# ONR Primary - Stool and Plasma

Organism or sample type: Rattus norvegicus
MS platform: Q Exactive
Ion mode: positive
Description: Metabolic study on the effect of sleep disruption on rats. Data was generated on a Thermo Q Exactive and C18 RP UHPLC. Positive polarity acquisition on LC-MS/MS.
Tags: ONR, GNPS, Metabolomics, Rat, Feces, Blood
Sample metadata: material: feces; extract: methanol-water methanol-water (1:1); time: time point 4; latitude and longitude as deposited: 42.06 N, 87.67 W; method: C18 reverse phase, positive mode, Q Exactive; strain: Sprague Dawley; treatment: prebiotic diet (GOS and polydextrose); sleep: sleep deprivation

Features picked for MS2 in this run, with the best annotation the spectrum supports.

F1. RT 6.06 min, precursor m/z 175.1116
strong (>30%): 175.112 [precursor]
medium (5-30%): 133.101 [C10H13+] 147.117 [C11H15+] 160.088 [C11H12O+•] 119.085 [C9H11+] 93.070 [C7H9+] 105.070 [C8H9+] 91.055 [C7H7+] 151.938 81.071 [C6H9+]
weak (<5%): 89.885
Assignment: Composition C12H15O+; not identified further.

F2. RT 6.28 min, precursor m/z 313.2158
strong (>30%): 133.101 [C10H13+]
medium (5-30%): 119.086 [C9H11+] 157.101 [C12H13+] 57.071 [C4H9+] 85.101 [C6H13+] 97.101 [C7H13+] 71.086 [C5H11+]
Assignment: Composition C21H29O2+; not identified further.
Chance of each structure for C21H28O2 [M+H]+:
  CC(=O)OC1CCC2C3CCc4cc(C)ccc4C3CCC12C (13%)
  CC(=O)OC1CCC2C3CCc4c(C)cccc4C3CCC12C (8%)
  something else (79%)

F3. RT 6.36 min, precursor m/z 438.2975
strong (>30%): 266.284 [C18H36N+] 284.294 [C18H38NO+]
medium (5-30%): 438.297 [precursor] 420.288 [C21H43NO5P+] 84.081 [C5H10N+] 267.287 364.261 [C18H39NO4P+] 155.010 [C3H8O5P+]
weak (<5%): 285.298 83.086 [C6H11+] 69.071 421.289 57.071 67.055 55.055 95.086 [C7H11+] 81.071 [C6H9+]
Assignment: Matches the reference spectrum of LPE O-16:1: C21H44NO6P, ion [M+H]+. (ether lysophosphatidylethanolamine)

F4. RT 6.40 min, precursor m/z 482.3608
strong (>30%): 104.107 [C5H14NO+]
medium (5-30%): 86.097 [C5H12N+] 184.074 [C5H15NO4P+] 482.358 [precursor] 198.254 386.330
weak (<5%): 236.730 60.082 [C3H10N+] 124.999 [C2H6O4P+]
Assignment: Lipid LPC O-16:0 (C24H52NO6P, [M+H]+), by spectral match. Belongs to ether lysophosphatidylcholine.

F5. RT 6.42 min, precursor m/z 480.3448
strong (>30%): 104.107 [C5H14NO+] 480.344 [precursor] 86.097 [C5H12N+] 184.073 [C5H15NO4P+]
medium (5-30%): 125.000 [C2H6O4P+] 181.026 [C5H10O5P+] 240.099 339.292 60.081 [C3H10N+] 91.903
Assignment: Ion C24H51NO6P+, likely [M+H]+ of C24H50NO6P; structure open. Likely class: Glycerophospholipids.

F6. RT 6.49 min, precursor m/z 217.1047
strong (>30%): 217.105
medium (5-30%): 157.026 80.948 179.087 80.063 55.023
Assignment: Unassigned.

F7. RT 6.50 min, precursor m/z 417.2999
strong (>30%): 165.091 [C10H13O2+]
medium (5-30%): 149.096 [C10H13O+] 399.286 177.091 [C11H13O2+] 273.221 [C19H29O+] 191.107 [C12H15O2+] 109.101 [C8H13+] 95.086 [C7H11+] 135.117 [C10H15+] 69.071 [C5H9+] 107.086 [C8H11+] 149.132 [C11H17+] 121.101 [C9H13+] 205.122 [C13H17O2+] 81.070 [C6H9+] 381.314 175.112 [C12H15O+] 147.118 [C11H15+] 201.127 [C14H17O+] 123.117 [C9H15+] 83.086 [C6H11+] 161.132 [C12H17+]
Assignment: Composition C26H41O4+; not identified further. Likely class: Prenol lipids.

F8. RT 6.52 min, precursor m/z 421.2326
strong (>30%): 421.232 [precursor] 146.982 [C2H5NaO4P+]
medium (5-30%): 321.143 [C12H27NaO6P+] 221.055 [C6H15NaO5P+] 203.044 [C6H13NaO4P+]
Assignment: Ion C18H39NaO7P+, likely [M+Na]+ of C18H39O7P; structure open. Likely class: Organic phosphoric acids and derivatives.
Chance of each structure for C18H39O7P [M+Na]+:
  Tri(butoxyethyl)phosphate, CCCCOCCOP(=O)(OCCOCCCC)OCCOCCCC (17%)
  something else (83%)

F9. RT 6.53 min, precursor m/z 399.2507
strong (>30%): 199.073 [C6H16O5P+] 57.071 [C4H9+ from *CCCC] 101.097 [C6H13O+ from *CCOCCCC] 83.086 [C6H11+] 299.161 55.055 [C4H7+]
medium (5-30%): 95.086 [C7H11+] 98.985 [H4O4P+] 381.316 143.010 [C2H8O5P+] 109.101 [C8H13+] 159.117 [C12H15+] 107.086 [C8H11+] 81.071 [C6H9+] 125.000 [C2H6O4P+] 149.131 163.147 145.101 [C11H13+] 147.117 [C11H15+] 161.133 [C12H17+] 59.050 [C3H7O+] 147.012
Assignment: [M+H]+ of C18H39O7P: Tri(butoxyethyl)phosphate, CCCCOCCOP(=O)(OCCOCCCC)OCCOCCCC. Likely class: Organic phosphoric acids and derivatives.
Chance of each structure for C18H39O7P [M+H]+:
  Tri(butoxyethyl)phosphate, CCCCOCCOP(=O)(OCCOCCCC)OCCOCCCC (94%)
  something else (6%)

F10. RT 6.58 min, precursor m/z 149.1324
strong (>30%): 149.132 [precursor] 93.070 [C7H9+] 107.086 [C8H11+] 81.070 [C6H9+] 121.101 [C9H13+]
medium (5-30%): 79.055 [C6H7+] 121.028 67.936 67.055 [C5H7+] 69.070 [C5H9+] 144.983 126.972 95.086 [C7H11+] 91.055 [C7H7+] 105.070 [C8H9+] 65.039 [C5H5+] 94.073 111.045
weak (<5%): 105.034 55.055 [C4H7+] 82.902
Assignment: Composition C11H17+; not identified further.

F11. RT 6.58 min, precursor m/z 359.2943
strong (>30%): 359.294 [precursor] 135.117 [C10H15+] 95.086 [C7H11+] 149.132 [C11H17+] 81.070 [C6H9+] 121.101 [C9H13+] 109.101 [C8H13+] 107.086 [C8H11+] 163.148 [C12H19+]
medium (5-30%): 195.138 [C12H19O2+] 93.070 [C7H9+] 147.117 [C11H15+] 67.055 [C5H7+] 189.164 [C14H21+] 177.164 [C13H21+] 123.117 [C9H15+] 177.127 [C12H17O+] 83.086 [C6H11+] 133.101 [C10H13+] 249.184 181.122 [C11H17O2+] 69.070 [C5H9+]
Assignment: Level 2: Lithocholic acid | C24H40O3 | [M+H-H2O]+ | CC(CCC(=O)O)C1CCC2C3CCC4CC(O)CCC4(C)C3CCC12C. (Lipids and lipid-like molecules > Steroids and steroid derivatives)

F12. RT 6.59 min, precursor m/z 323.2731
strong (>30%): 323.273 [precursor]
medium (5-30%): 213.164 [C16H21+] 95.086 [C7H11+] 109.101 [C8H13+] 81.070 [C6H9+] 227.179 [C17H23+] 159.117 [C12H15+] 161.132 [C12H17+] 107.086 [C8H11+] 187.149 [C14H19+] 135.117 [C10H15+] 145.101 [C11H13+] 215.178 133.101 [C10H13+] 173.133 [C13H17+] 241.195 [C18H25+] 267.211 [C20H27+] 105.070 [C8H9+] 201.164 [C15H21+] 229.195 [C17H25+] 149.132 [C11H17+] 199.148 [C15H19+]
Assignment: Composition C24H35+; not identified further.

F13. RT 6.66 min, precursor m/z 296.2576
strong (>30%): 278.247 [C18H32NO+]
medium (5-30%): 110.060 [C6H8NO+] 279.251 278.277 296.258 [precursor] 250.253 [C17H32N+] 109.101 [C8H13+] 95.086 [C7H11+] 232.929 81.070 [C6H9+]
weak (<5%): 107.085 271.322 258.900
Assignment: Ion C18H34NO2+, likely [M+H]+ of C18H33NO2; structure open.

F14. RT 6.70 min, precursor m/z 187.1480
strong (>30%): 187.148 [precursor] 145.101 [C11H13+]
medium (5-30%): 131.085 [C10H11+] 159.117 [C12H15+] 105.070 [C8H9+] 93.070 [C7H9+]
weak (<5%): 119.086 [C9H11+] 81.070 [C6H9+] 117.070 [C9H9+] 133.101 [C10H13+] 79.891
Assignment: Composition C14H19+; not identified further.

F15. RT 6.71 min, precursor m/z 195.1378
strong (>30%): 135.117 [C10H15+] 81.070 [C6H9+] 177.127 [C12H17O+]
medium (5-30%): 195.138 [precursor] 93.070 [C7H9+] 107.086 [C8H11+] 135.044 95.086 [C7H11+] 149.132 [C11H17+] 159.117 [C12H15+] 133.101 [C10H13+] 121.101 [C9H13+] 58.066
weak (<5%): 135.081 [C9H11O+] 79.055 [C6H7+] 136.120 136.047 113.964 55.055 131.974 109.101 121.065
Assignment: Composition C12H19O2+; not identified further. Likely class: Lactones.

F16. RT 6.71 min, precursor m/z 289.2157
strong (>30%): 289.216 [precursor]
medium (5-30%): 121.101 [C9H13+] 133.101 [C10H13+] 175.148 [C13H19+] 135.117 [C10H15+] 95.086 [C7H11+] 147.117 [C11H15+] 93.070 [C7H9+] 81.070 [C6H9+] 109.101 [C8H13+] 207.137 [C13H19O2+] 107.086 [C8H11+] 161.132 [C12H17+] 193.122 [C12H17O2+] 119.086 [C9H11+] 67.055 [C5H7+] 253.195 [C19H25+] 145.101 [C11H13+] 167.107 [C10H15O2+] 139.051 105.070 [C8H9+] 271.205 [C19H27O+]
Assignment: Composition C19H29O2+; not identified further.

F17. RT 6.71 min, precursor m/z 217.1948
strong (>30%): 217.195 [precursor] 121.101 [C9H13+] 135.117 [C10H15+]
medium (5-30%): 95.086 [C7H11+] 161.132 [C12H17+] 147.117 [C11H15+] 109.101 [C8H13+] 107.086 [C8H11+] 81.070 [C6H9+] 93.070 [C7H9+] 123.117 [C9H15+] 133.101 [C10H13+] 67.055 [C5H7+] 83.086 [C6H11+] 175.148 [C13H19+] 105.070 [C8H9+]
weak (<5%): 189.163 [C14H21+] 69.071 [C5H9+] 119.086 [C9H11+] 199.149 149.132 [C11H17+] 79.055 [C6H7+]
Assignment: Composition C16H25+; not identified further.

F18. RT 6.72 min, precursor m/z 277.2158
strong (>30%): 277.216 [precursor] 95.086 [C7H11+] 107.086 [C8H11+] 135.117 [C10H15+] 121.101 [C9H13+] 81.070 [C6H9+] 149.133 [C11H17+] 163.148 [C12H19+] 93.070 [C7H9+] 109.101 [C8H13+]
medium (5-30%): 259.206 [C18H27O+] 241.194 181.122 [C11H17O2+] 67.055 [C5H7+] 119.086 [C9H11+] 217.195 [C16H25+] 221.154 [C14H21O2+] 167.107 [C10H15O2+] 123.117 [C9H15+] 163.111 [C11H15O+] 133.101 [C10H13+] 147.117 [C11H15+]
Assignment: Composition C18H29O2+; not identified further.

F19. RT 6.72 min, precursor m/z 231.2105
strong (>30%): 231.210 [precursor] 135.117 [C10H15+] 121.101 [C9H13+] 95.086 [C7H11+]
medium (5-30%): 149.132 [C11H17+] 81.070 [C6H9+] 175.148 [C13H19+] 109.101 [C8H13+] 213.164 161.132 [C12H17+] 147.117 [C11H15+] 107.086 [C8H11+] 93.070 [C7H9+] 133.101 [C10H13+] 189.164 [C14H21+] 123.117 [C9H15+] 119.086 [C9H11+] 105.070 [C8H9+] 67.055 [C5H7+] 79.055 [C6H7+] 187.147 97.101 [C7H13+]
Assignment: Composition C17H27+; not identified further.
Chance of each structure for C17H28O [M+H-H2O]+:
  OC1(C2CCC3CCCCC3C2)C2CCCCC21 (11%)
  8-(cyclohepten-1-yl)spiro[4.5]decan-8-ol, OC1(C2=CCCCCC2)CCC2(CCCC2)CC1 (5%)
  di(cycloocten-1-yl)methanol, OC(C1=CCCCCCC1)C1=CCCCCCC1 (4%)
  something else (80%)

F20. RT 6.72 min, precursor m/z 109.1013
strong (>30%): 67.055 [C5H7+] 109.101 [precursor]
medium (5-30%): 81.070 [C6H9+] 87.004 55.055 [C4H7+] 96.010 79.055 [C6H7+]
weak (<5%): 67.936 107.086 69.071 86.007 65.039 68.058 92.058
Assignment: Composition C8H13+; not identified further.

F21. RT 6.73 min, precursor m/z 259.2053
strong (>30%): 259.205 [precursor] 241.195 [C18H25+]
medium (5-30%): 185.133 [C14H17+] 145.101 [C11H13+] 95.086 [C7H11+] 149.133 [C11H17+] 159.116 [C12H15+] 121.101 [C9H13+] 81.070 [C6H9+] 163.148 [C12H19+] 107.086 [C8H11+] 109.101 [C8H13+] 133.101 [C10H13+] 135.117 [C10H15+] 147.117 [C11H15+] 215.180 [C16H23+] 161.133 [C12H17+] 199.148 [C15H19+] 171.117 [C13H15+] 93.070 [C7H9+] 131.085 [C10H11+] 175.148 [C13H19+]
Assignment: Composition C18H27O+; not identified further.

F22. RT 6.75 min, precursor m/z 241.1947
strong (>30%): 241.195 [precursor]
medium (5-30%): 145.101 [C11H13+] 185.132 [C14H17+] 171.116 [C13H15+] 159.117 [C12H15+] 147.117 [C11H15+] 95.086 [C7H11+] 213.164 [C16H21+] 199.147 103.934 160.826 131.085 [C10H11+] 173.133 [C13H17+]
weak (<5%): 63.998
Assignment: Composition C18H25+; not identified further.
Chance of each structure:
  CC12CCCC1C1CCC3=CC(O)CCC3=C1CC2 as [M+H-H2O]+ (10%)
  19 norandrosterone, CC12CCC3C4CCC(O)CC4CCC3C1CCC2=O as [M+H-2H2O]+ (10%)
  CC1=CCC2C(C)(CCC3C(C)=CCCC32C)C1=O as [M+H-H2O]+ (8%)
  CC12CCC3C4=C(CCCC4)CCC3C1CCC2=O as [M+H-H2O]+ (4%)
  something else (68%)

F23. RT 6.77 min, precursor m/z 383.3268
strong (>30%): 102.092 [C5H12NO+]
medium (5-30%): 84.081 [C5H10N+] 365.316 [C22H41N2O2+]
weak (<5%): 187.148 [C14H19+] 95.086 135.117 109.101 189.164 161.132 149.132 112.076 121.101 193.122 103.095 101.060 366.323 119.086 93.070 147.118
Assignment: Best ion formula, uncertain: C22H43N2O3+.

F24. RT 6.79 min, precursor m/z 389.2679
strong (>30%): 177.091 [C11H13O2+] 191.107 [C12H15O2+] 163.075 [C10H11O2+]
medium (5-30%): 137.059 [C8H9O2+] 95.086 [C7H11+] 151.076 [C9H11O2+] 170.845 210.028 105.099
Assignment: Composition C24H37O4+; not identified further.

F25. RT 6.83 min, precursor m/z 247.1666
strong (>30%): 124.087 [C6H10N3+]
medium (5-30%): 135.117 149.133 81.070 [C6H9+] 109.102 [C8H13+] 121.101 95.086 [C7H11+] 125.090 79.054 [C6H7+] 141.874
weak (<5%): 108.129
Assignment: Composition C12H19N6+; not identified further.
